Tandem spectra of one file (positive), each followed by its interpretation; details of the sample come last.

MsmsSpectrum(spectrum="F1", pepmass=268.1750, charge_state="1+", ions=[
    (73.029,1000,"C3H5O2+"),
    (74.032,22),
    (74.097,16),
    (76.883,14),
    (80.948,30),
    (84.960,16),
    (87.044,57,"C4H7O2+"),
    (89.060,989,"C4H9O2+"),
    (90.063,112),
    (97.028,20),
    (107.070,16),
    (109.028,47,"C6H5O2+"),
    (117.055,17),
    (131.070,29),
    (133.086,418),
    (134.089,79),
    (137.023,19),
    (151.097,28),
    (177.111,49,"C8H17O4+ loss of C3H9NO2"),
    (191.949,13),
    (195.122,88,"C8H19O5+ loss of C3H7NO"),
    (221.904,16),
    (239.149,83,"C10H23O6+ loss of CH3N"),
    (240.860,28),
    (268.175,15,"C11H26NO6+ precursor")
])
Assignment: C11H26NO6+; most likely C11H22O6 as [M+NH4]+. No structure assigned. Estimated probability 0.98. RT 0.1 min.
Ranked candidates for C11H22O6 [M+NH4]+: 10% CCOCCOCCOCCOCCOC=O (in silico); 9% 3-[2-[2-[2-(2-hydroxyethoxy)ethoxy]ethoxy]ethoxy]propanal, O=CCCOCCOCCOCCOCCO; 4% 2-[2-[2-[2-(oxiran-2-ylmethoxy)ethoxy]ethoxy]ethoxy]ethanol, OCCOCCOCCOCCOCC1CO1; 77% not listed

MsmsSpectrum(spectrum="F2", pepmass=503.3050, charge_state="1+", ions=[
    (73.028,55),
    (73.065,14),
    (87.044,88,"C4H7O2+"),
    (89.060,1000,"C4H9O2+"),
    (131.070,34,"C6H11O3+"),
    (133.086,567),
    (177.112,132,"C8H17O4+"),
    (447.347,13),
    (459.280,14)
])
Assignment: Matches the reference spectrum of undecaethylene glycol. Formula C22H46O12, ion [M+H]+, structure OCCOCCOCCOCCOCCOCCOCCOCCOCCOCCOCCO. Belongs to Organooxygen compounds. RT 0.2 min.

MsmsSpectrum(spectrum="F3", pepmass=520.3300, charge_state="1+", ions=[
    (87.044,57,"C4H7O2+"),
    (89.060,1000,"C4H9O2+"),
    (94.038,21),
    (131.070,28,"C6H11O3+"),
    (133.086,530),
    (177.113,193,"C8H17O4+"),
    (352.782,27),
    (435.099,24),
    (462.662,28),
    (503.307,42,"C22H47O12+ loss of NH3")
])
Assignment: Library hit: undecaethylene glycol; C22H46O12; [M+NH4]+; OCCOCCOCCOCCOCCOCCOCCOCCOCCOCCOCCO. (Organic oxygen compounds > Organooxygen compounds). RT 0.2 min.

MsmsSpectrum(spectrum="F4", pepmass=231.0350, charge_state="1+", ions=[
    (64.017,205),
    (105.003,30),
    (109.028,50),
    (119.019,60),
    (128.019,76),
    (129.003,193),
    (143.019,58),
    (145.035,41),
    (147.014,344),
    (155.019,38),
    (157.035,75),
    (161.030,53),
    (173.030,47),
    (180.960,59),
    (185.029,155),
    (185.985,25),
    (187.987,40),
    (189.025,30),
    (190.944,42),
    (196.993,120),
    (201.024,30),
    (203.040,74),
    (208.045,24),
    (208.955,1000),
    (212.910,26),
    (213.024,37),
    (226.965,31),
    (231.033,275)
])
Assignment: No confident match or formula. RT 0.2 min.

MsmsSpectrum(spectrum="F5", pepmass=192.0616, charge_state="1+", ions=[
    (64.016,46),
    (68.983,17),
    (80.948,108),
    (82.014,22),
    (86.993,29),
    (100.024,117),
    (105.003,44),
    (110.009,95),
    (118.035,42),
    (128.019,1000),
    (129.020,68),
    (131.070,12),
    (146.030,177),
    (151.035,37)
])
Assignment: Unknown. RT 0.3 min.

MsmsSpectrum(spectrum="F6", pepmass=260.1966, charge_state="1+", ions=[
    (58.065,17),
    (64.016,21),
    (69.070,19),
    (72.081,232,"C4H10N+"),
    (74.060,16),
    (80.948,71),
    (82.945,69),
    (84.044,45,"C4H6NO+"),
    (84.081,656,"C5H10N+"),
    (85.084,15),
    (86.096,1000,"C5H12N+"),
    (101.107,36),
    (102.055,21),
    (129.102,192,"C6H13N2O+"),
    (130.050,57,"C5H8NO3+"),
    (130.086,39),
    (143.118,198,"C7H15N2O+"),
    (147.076,51,"C5H11N2O3+"),
    (147.113,108,"C6H15N2O2+"),
    (148.060,168),
    (157.133,26),
    (161.092,38),
    (171.113,93,"C8H15N2O2+ loss of C4H11NO"),
    (185.129,22),
    (214.904,21),
    (232.913,16),
    (243.170,92,"C12H23N2O3+ loss of NH3"),
    (260.197,169,"C12H26N3O3+ precursor")
])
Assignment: C12H26N3O3+; most likely C12H25N3O3 as [M+H]+. No structure assigned. Likely class: Carboxylic acids and derivatives. Estimated probability 0.97. RT 0.4 min.
Ranked candidates for C12H25N3O3 [M+H]+: 17% isoleucyl-lysine, CCC(C)C(N)C(=O)NC(CCCCN)C(=O)O; 10% leucyllysine, CC(C)CC(N)C(=O)NC(CCCCN)C(=O)O; 4% H-Lys-Leu-OH, CC(C)CC(NC(=O)C(N)CCCCN)C(=O)O; 4% Lysyl-Isoleucine, CCC(C)C(NC(=O)C(N)CCCCN)C(=O)O; 65% not listed

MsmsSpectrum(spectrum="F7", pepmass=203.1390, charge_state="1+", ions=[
    (60.045,35),
    (69.070,15),
    (82.014,28),
    (86.096,1000,"C5H12N+"),
    (87.100,24),
    (100.024,152),
    (101.025,14),
    (109.028,12),
    (114.055,10),
    (118.035,44),
    (171.063,256),
    (179.981,136),
    (180.982,17),
    (197.992,128),
    (198.993,15),
    (203.139,27,"C9H19N2O3+ precursor")
])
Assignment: C9H19N2O3+; most likely C9H18N2O3 as [M+H]+. No structure assigned. Likely class: Carboxylic acids and derivatives. Estimated probability 0.92. RT 0.4 min.
Ranked candidates for C9H18N2O3 [M+H]+: 8% Ala-Ile, CCC(C)C(NC(=O)C(C)N)C(=O)O; 5% Ala-Leu, CC(C)CC(NC(=O)C(C)N)C(=O)O; 87% not listed

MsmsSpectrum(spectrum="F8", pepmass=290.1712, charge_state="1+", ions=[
    (60.045,118,"C2H6NO+"),
    (70.065,103,"C4H8N+"),
    (72.081,175,"C4H10N+"),
    (74.060,130,"C3H8NO+"),
    (75.056,82,"C2H7N2O+"),
    (80.948,267),
    (84.045,66,"C4H6NO+"),
    (84.081,122,"C5H10N+"),
    (86.096,1000,"C5H12N+"),
    (87.055,77,"C3H7N2O+"),
    (101.071,69,"C4H9N2O+"),
    (120.065,109,"C4H10NO3+"),
    (120.081,99,"C8H10N+"),
    (122.057,55),
    (128.107,68,"C7H14NO+"),
    (129.102,101,"C6H13N2O+"),
    (136.076,52,"C8H10NO+"),
    (143.118,628,"C7H15N2O+"),
    (159.076,58,"C6H11N2O3+"),
    (164.920,512),
    (171.113,107,"C8H15N2O2+"),
    (173.129,985,"C8H17N2O2+"),
    (175.119,44),
    (177.087,85,"C6H13N2O4+"),
    (187.144,409,"C9H19N2O2+"),
    (201.124,173,"C9H17N2O3+ loss of C3H7NO2"),
    (215.139,101,"C10H19N2O3+ loss of C2H5NO2"),
    (222.880,68)
])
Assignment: C12H24N3O5+; most likely C12H23N3O5 as [M+H]+. No structure assigned. Estimated probability 0.95. RT 0.5 min.
Ranked candidates for C12H23N3O5 [M+H]+: 8% Gly-Thr-Ile, CCC(C)C(NC(=O)C(NC(=O)CN)C(C)O)C(=O)O; 4% Ser-Ala-Ile, CCC(C)C(NC(=O)C(C)NC(=O)C(N)CO)C(=O)O; 4% Gly-Ile-Thr, CCC(C)C(NC(=O)CN)C(=O)NC(C(=O)O)C(C)O; 84% not listed

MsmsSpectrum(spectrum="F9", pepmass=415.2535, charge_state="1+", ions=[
    (70.065,38),
    (72.081,30),
    (73.029,11),
    (73.065,12),
    (80.948,15),
    (84.081,15),
    (86.097,21),
    (87.044,57,"C4H7O2+"),
    (89.060,1000,"C4H9O2+"),
    (90.063,16),
    (104.107,15),
    (107.070,22,"C4H11O3+"),
    (129.102,22),
    (131.070,21,"C6H11O3+"),
    (133.086,516),
    (134.089,12),
    (177.112,109,"C8H17O4+"),
    (184.073,19),
    (187.107,14),
    (415.252,12,"C18H39O10+ precursor")
])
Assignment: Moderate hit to Nonaethylene glycol, OCCOCCOCCOCCOCCOCCOCCOCCOCCO; C18H38O10 as [M+H]+. The formula is firmer than the structure. Class: Organic oxygen compounds / Organooxygen compounds. RT 0.5 min.

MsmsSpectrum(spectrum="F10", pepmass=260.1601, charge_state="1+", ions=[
    (69.070,58,"C5H9+"),
    (72.081,91,"C4H10N+"),
    (83.060,292,"C4H7N2+"),
    (84.044,287,"C4H6NO+"),
    (84.081,167,"C5H10N+"),
    (86.096,1000,"C5H12N+"),
    (101.071,55,"C4H9N2O+"),
    (129.066,179,"C5H9N2O2+"),
    (129.102,182,"C6H13N2O+"),
    (130.086,87,"C6H12NO2+"),
    (132.102,201,"C6H14NO2+"),
    (143.118,255,"C7H15N2O+"),
    (147.113,126,"C6H15N2O2+"),
    (157.133,175,"C8H17N2O+"),
    (158.066,111),
    (171.113,67,"C8H15N2O2+ loss of C3H7NO2"),
    (172.943,73),
    (176.077,63),
    (185.128,47,"C9H17N2O2+ loss of C2H5NO2"),
    (190.953,65),
    (195.959,55),
    (196.144,163,"C10H18N3O+ loss of CH2O2 + H2O"),
    (197.128,570,"C10H17N2O2+ loss of CH5NO2"),
    (214.903,44),
    (238.023,116),
    (242.150,751,"C11H20N3O3+ loss of H2O"),
    (243.133,247,"C11H19N2O4+ loss of NH3"),
    (256.033,59)
])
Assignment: C11H22N3O4+; most likely C11H21N3O4 as [M+H]+. No structure assigned. Likely class: Carboxylic acids and derivatives. Estimated probability 0.96. RT 0.5 min.
Ranked candidates for C11H21N3O4 [M+H]+: 10% Gln-Ile, CCC(C)C(NC(=O)C(N)CCC(N)=O)C(=O)O; 6% Gln-Leu, CC(C)CC(NC(=O)C(N)CCC(N)=O)C(=O)O; 84% not listed

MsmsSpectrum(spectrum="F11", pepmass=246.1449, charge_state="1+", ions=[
    (69.070,239,"C5H9+"),
    (84.081,137,"C5H10N+"),
    (85.040,65,"C3H5N2O+"),
    (86.097,715,"C5H12N+"),
    (87.055,557,"C3H7N2O+"),
    (98.024,126,"C4H4NO2+"),
    (110.024,217,"C5H4NO2+"),
    (113.107,88,"C6H13N2+"),
    (124.039,97,"C6H6NO2+"),
    (128.019,79),
    (129.102,70,"C6H13N2O+"),
    (132.102,266,"C6H14NO2+"),
    (141.102,697,"C7H13N2O+"),
    (143.118,289,"C7H15N2O+"),
    (155.118,102,"C8H15N2O+ loss of C2H5NO3"),
    (166.086,1000,"C9H12NO2+ loss of CH8N2O2"),
    (169.097,71,"C8H13N2O2+ loss of C2H7NO2"),
    (171.113,65,"C8H15N2O2+ loss of C2H5NO2"),
    (181.979,113),
    (183.113,153,"C9H15N2O2+ loss of CH5NO2"),
    (187.108,615,"C8H15N2O3+ loss of C2H5NO"),
    (199.989,124),
    (200.139,281,"C9H18N3O2+ loss of CH2O2"),
    (200.924,71),
    (212.092,951),
    (223.939,82),
    (229.118,414,"C10H17N2O4+ loss of NH3"),
    (246.145,67,"C10H20N3O4+ precursor")
])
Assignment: C10H20N3O4+; most likely C10H19N3O4 as [M+H]+. No structure assigned. Likely class: Carboxylic acids and derivatives. Estimated probability 0.98. RT 0.5 min.
Ranked candidates for C10H19N3O4 [M+H]+: 18% Asparaginyl-Isoleucine, CCC(C)C(NC(=O)C(N)CC(N)=O)C(=O)O; 4% Asn-Leu, CC(C)CC(NC(=O)C(N)CC(N)=O)C(=O)O; 78% not listed

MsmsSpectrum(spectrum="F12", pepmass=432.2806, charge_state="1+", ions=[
    (70.065,69),
    (72.081,219),
    (74.060,33),
    (80.948,46),
    (84.044,52),
    (84.081,98),
    (86.096,286),
    (87.044,49,"C4H7O2+"),
    (89.060,1000,"C4H9O2+"),
    (101.071,36),
    (129.102,120),
    (130.050,19),
    (131.071,32),
    (133.086,551),
    (145.097,34),
    (147.077,42),
    (157.133,31),
    (164.921,94),
    (173.092,68),
    (177.112,171,"C8H17O4+"),
    (187.071,19),
    (200.140,36),
    (201.123,48),
    (221.138,21),
    (306.851,19),
    (312.153,20),
    (415.254,121,"C18H39O10+ loss of NH3"),
    (432.282,45,"C18H42NO10+ precursor")
])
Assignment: Composition C18H42NO10+; not identified further. Likely class: Organooxygen compounds. Estimated probability 1.00. RT 0.6 min.

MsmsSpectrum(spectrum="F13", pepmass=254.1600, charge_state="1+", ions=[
    (59.049,40),
    (70.065,154),
    (72.081,139),
    (80.948,424),
    (82.945,78),
    (84.081,206),
    (86.096,256),
    (87.044,1000,"C4H7O2+"),
    (89.060,84,"C4H9O2+"),
    (103.039,91,"C4H7O3+"),
    (103.075,39),
    (109.029,72,"C6H5O2+"),
    (120.081,146),
    (127.063,43),
    (129.102,145),
    (131.071,134,"C6H11O3+"),
    (142.047,35),
    (163.097,161,"C7H15O4+ loss of C3H9NO2"),
    (185.029,44),
    (208.955,619),
    (209.102,149,"C8H17O6+ loss of C2H7N"),
    (212.891,91),
    (213.024,44),
    (219.123,113,"C10H19O5+ loss of H2O + NH3"),
    (230.901,75),
    (230.922,64),
    (231.036,141),
    (231.972,121)
])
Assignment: Composition C10H24NO6+; not identified further. Estimated probability 0.99. RT 0.6 min.

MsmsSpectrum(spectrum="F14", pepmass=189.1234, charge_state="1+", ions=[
    (69.070,12),
    (75.055,43,"C2H7N2O+"),
    (86.096,1000,"C5H12N+"),
    (87.100,26),
    (121.966,37),
    (129.055,12),
    (132.102,599,"C6H14NO2+ loss of C2H3NO"),
    (133.106,18),
    (143.118,461,"C7H15N2O+ loss of CH2O2"),
    (144.122,18),
    (166.943,20),
    (189.124,26,"C8H17N2O3+ precursor")
])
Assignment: C8H17N2O3+; most likely C8H16N2O3 as [M+H]+. No structure assigned. Likely class: Carboxylic acids and derivatives. Estimated probability 0.98. RT 0.6 min.
Ranked candidates for C8H16N2O3 [M+H]+: 16% Gly-Ile, CCC(C)C(NC(=O)CN)C(=O)O; 12% Gly-Leu, CC(C)CC(NC(=O)CN)C(=O)O; 72% not listed

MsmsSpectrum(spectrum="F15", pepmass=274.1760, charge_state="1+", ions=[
    (60.045,20),
    (70.065,18),
    (71.050,12),
    (72.081,40),
    (74.060,10),
    (80.948,19),
    (84.044,22),
    (84.081,38),
    (86.096,1000,"C5H12N+"),
    (87.100,21),
    (90.055,17),
    (129.102,40,"C6H13N2O+"),
    (157.134,734,"C8H17N2O+"),
    (158.137,27),
    (161.092,87,"C6H13N2O3+"),
    (185.128,286,"C9H17N2O2+ loss of C3H7NO2"),
    (186.132,14),
    (203.139,39),
    (215.089,22)
])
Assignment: C12H24N3O4+; most likely C12H23N3O4 as [M+H]+. No structure assigned. Likely class: Polypeptides. Estimated probability 0.98. RT 0.6 min.
Ranked candidates for C12H23N3O4 [M+H]+: 15% Ile-Ala-Ala, CCC(C)C(N)C(=O)NC(C)C(=O)NC(C)C(=O)O; 11% Leu-Ala-Ala, CC(C)CC(N)C(=O)NC(C)C(=O)NC(C)C(=O)O; 74% not listed

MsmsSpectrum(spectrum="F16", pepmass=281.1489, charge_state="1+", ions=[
    (55.055,51,"C4H7+"),
    (64.016,27),
    (70.065,15),
    (72.081,1000,"C4H10N+"),
    (73.084,20),
    (74.060,19),
    (84.044,15),
    (84.081,34),
    (86.096,57),
    (87.044,29),
    (91.054,20,"C7H7+"),
    (116.071,14),
    (118.086,12),
    (119.049,35,"C8H7O+"),
    (121.065,12),
    (123.079,14),
    (129.103,28),
    (136.076,559,"C8H10NO+"),
    (137.079,24),
    (151.048,17),
    (152.032,12),
    (164.920,101),
    (165.055,59,"C9H9O3+"),
    (169.059,23),
    (182.081,133,"C9H12NO3+ loss of C5H9NO"),
    (222.879,16),
    (235.144,21,"C13H19N2O2+ loss of CH2O2"),
    (281.149,52,"C14H21N2O4+ precursor")
])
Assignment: Formula C14H20N2O4, ion [M+H]+. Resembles Val-Tyr (CC(C)C(N)C(=O)NC(Cc1ccc(O)cc1)C(=O)O) but not peak for peak; possibly an isomer. (Carboxylic acids and derivatives). RT 0.6 min.

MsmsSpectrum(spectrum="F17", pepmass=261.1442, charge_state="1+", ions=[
    (56.050,19),
    (72.081,36),
    (83.061,47,"C4H7N2+"),
    (84.044,692,"C4H6NO+"),
    (84.081,28),
    (84.960,17),
    (85.048,16),
    (86.096,978,"C5H12N+"),
    (87.100,27),
    (101.071,18),
    (102.055,167,"C4H8NO2+"),
    (113.071,15),
    (129.066,100,"C5H9N2O2+"),
    (129.102,17),
    (132.102,918,"C6H14NO2+"),
    (133.106,22),
    (141.066,88,"C6H9N2O2+"),
    (143.118,29),
    (162.076,18),
    (196.144,18),
    (197.128,1000,"C10H17N2O2+ loss of CH2O2 + H2O"),
    (198.132,60),
    (214.903,26),
    (225.124,87,"C11H17N2O3+ loss of 2 H2O"),
    (229.068,21),
    (242.150,97),
    (243.134,678,"C11H19N2O4+ loss of H2O"),
    (244.137,52)
])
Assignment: C11H21N2O5+; most likely C11H20N2O5 as [M+H]+. No structure assigned. Likely class: Carboxylic acids and derivatives. Estimated probability 0.99. RT 0.6 min.
Ranked candidates for C11H20N2O5 [M+H]+: 43% glutamylisoleucine, CCC(C)C(NC(=O)C(N)CCC(=O)O)C(=O)O; 3% Glu-Leu, CC(C)CC(NC(=O)C(N)CCC(=O)O)C(=O)O; 3% gamma-Glu-Ile, CCC(C)C(NC(=O)CCC(N)C(=O)O)C(=O)O; 51% not listed

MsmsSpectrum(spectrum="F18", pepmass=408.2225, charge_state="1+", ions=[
    (58.066,74,"C3H8N+"),
    (60.081,33),
    (70.066,48,"C4H8N+"),
    (72.081,38),
    (80.948,16),
    (81.034,103,"C5H5O+"),
    (84.045,13),
    (84.081,31),
    (86.096,71,"C5H12N+"),
    (95.049,12),
    (100.112,86,"C6H14N+"),
    (104.107,129,"C5H14NO+"),
    (105.111,14),
    (120.081,43,"C8H10N+"),
    (129.102,33),
    (132.102,12),
    (136.076,34),
    (141.055,28),
    (144.102,64,"C7H14NO2+"),
    (164.921,41),
    (197.081,35),
    (236.149,89,"C10H22NO5+"),
    (349.184,48),
    (358.186,1000,"C17H28NO7+ loss of CH6O2"),
    (359.190,111),
    (376.196,67,"C17H30NO8+ loss of CH4O"),
    (390.212,80,"C18H32NO8+ loss of H2O"),
    (408.223,530,"C18H34NO9+ precursor")
])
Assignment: Ion formula probably C18H34NO9+. Estimated probability 0.51. RT 0.7 min.

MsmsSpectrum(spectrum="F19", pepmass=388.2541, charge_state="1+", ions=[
    (70.065,76),
    (72.081,114),
    (80.948,14),
    (84.044,34),
    (84.081,38),
    (86.096,234),
    (87.044,40,"C4H7O2+"),
    (89.060,1000,"C4H9O2+"),
    (90.063,24),
    (107.070,24),
    (129.066,25),
    (129.102,40),
    (132.102,11),
    (133.086,618),
    (134.089,23),
    (143.118,28),
    (157.134,25),
    (164.921,23),
    (171.113,13),
    (177.112,188,"C8H17O4+"),
    (185.129,11),
    (187.107,38),
    (215.140,22),
    (221.138,34),
    (269.110,31),
    (370.210,12),
    (371.228,201,"C16H35O9+ loss of NH3"),
    (372.231,12)
])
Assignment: Composition C16H38NO9+; not identified further. Likely class: Organooxygen compounds. Estimated probability 0.99. RT 0.7 min.

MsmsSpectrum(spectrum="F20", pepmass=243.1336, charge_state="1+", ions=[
    (57.070,25),
    (70.066,107,"C4H8N+"),
    (72.081,118,"C4H10N+"),
    (84.044,611,"C4H6NO+"),
    (84.081,59,"C5H10N+"),
    (85.065,31),
    (86.096,1000,"C5H12N+"),
    (87.044,172,"C4H7O2+"),
    (100.024,75),
    (102.091,114,"C5H12NO+"),
    (109.029,28),
    (116.071,59,"C5H10NO2+"),
    (123.116,54,"C9H15+"),
    (129.066,72,"C5H9N2O2+"),
    (129.102,73,"C6H13N2O+"),
    (132.102,583,"C6H14NO2+"),
    (139.982,49),
    (141.066,69,"C6H9N2O2+"),
    (175.096,173,"C8H15O4+ loss of C3H4N2"),
    (176.100,32),
    (179.981,221),
    (193.138,145),
    (197.128,515,"C10H17N2O2+ loss of CH2O2"),
    (197.992,185),
    (202.107,54,"C9H16NO4+ loss of C2H3N"),
    (202.997,36),
    (225.124,23),
    (243.136,92,"C11H19N2O4+ precursor")
])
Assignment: Composition C11H19N2O4+; not identified further. Likely class: Carboxylic acids and derivatives. Estimated probability 1.00. RT 0.7 min.

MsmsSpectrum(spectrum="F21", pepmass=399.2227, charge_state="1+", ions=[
    (70.066,27),
    (71.086,61,"C5H11+"),
    (72.081,23),
    (73.029,987,"C3H5O2+"),
    (84.081,30),
    (85.102,32),
    (86.097,69),
    (87.044,34),
    (89.060,1000,"C4H9O2+"),
    (101.060,37),
    (102.092,15),
    (104.107,76),
    (110.072,22),
    (111.044,91,"C6H7O2+"),
    (127.959,18),
    (129.055,86,"C6H9O3+"),
    (133.086,426),
    (138.017,18),
    (147.066,86,"C6H11O4+"),
    (164.921,40),
    (177.112,127,"C8H17O4+"),
    (180.895,22),
    (184.074,99),
    (199.098,29),
    (203.091,196,"C9H15O5+"),
    (300.836,54),
    (318.846,28),
    (327.199,23)
])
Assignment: C17H35O10+; most likely C17H34O10 as [M+H]+. No structure assigned. Estimated probability 0.90. RT 0.7 min.
Ranked candidates for C17H34O10 [M+H]+: 17% O=COCCOCCOCCOCCOCCOCCOCCOCCO (in silico); 15% O=C(O)CCOCCOCCOCCOCCOCCOCCOCCO; 68% not listed

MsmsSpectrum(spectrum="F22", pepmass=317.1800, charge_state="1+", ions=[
    (70.066,170,"C4H8N+"),
    (72.081,293,"C4H10N+"),
    (80.948,146),
    (84.044,108,"C4H6NO+"),
    (84.081,191,"C5H10N+"),
    (86.096,972,"C5H12N+"),
    (87.055,216,"C3H7N2O+"),
    (113.071,153,"C5H9N2O+"),
    (115.050,130,"C4H7N2O2+"),
    (116.071,161,"C5H10NO2+"),
    (124.039,273,"C6H6NO2+"),
    (129.102,171,"C6H13N2O+"),
    (132.102,288,"C6H14NO2+"),
    (141.066,567,"C6H9N2O2+"),
    (158.092,1000,"C6H12N3O2+"),
    (169.061,329,"C7H9N2O3+"),
    (186.087,909,"C7H12N3O3+"),
    (190.989,506),
    (191.991,123),
    (203.139,71,"C9H19N2O3+"),
    (214.004,234),
    (229.119,71,"C10H17N2O4+ loss of C3H8N2O"),
    (237.124,127,"C12H17N2O3+ loss of CH8N2O2"),
    (254.150,301,"C12H20N3O3+ loss of CH5NO2"),
    (265.968,110),
    (270.946,243),
    (283.130,153),
    (300.156,74,"C13H22N3O5+ loss of NH3")
])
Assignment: C13H25N4O5+; most likely C13H24N4O5 as [M+H]+. No structure assigned. Likely class: Polypeptides. Estimated probability 0.96. RT 0.7 min.
Ranked candidates for C13H24N4O5 [M+H]+: 11% Asn-Ala-Ile, CCC(C)C(NC(=O)C(C)NC(=O)C(N)CC(N)=O)C(=O)O; 11% Asn-Ala-Leu, CC(C)CC(NC(=O)C(C)NC(=O)C(N)CC(N)=O)C(=O)O; 78% not listed

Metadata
Source given for the study: environmental samples
MS platform: Q Exactive
Study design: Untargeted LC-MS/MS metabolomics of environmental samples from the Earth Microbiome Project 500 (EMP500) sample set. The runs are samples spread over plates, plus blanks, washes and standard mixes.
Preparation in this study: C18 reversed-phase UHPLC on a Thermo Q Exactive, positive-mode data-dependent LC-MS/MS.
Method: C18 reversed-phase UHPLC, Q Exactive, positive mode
Project: EMP 500 Metabolomics
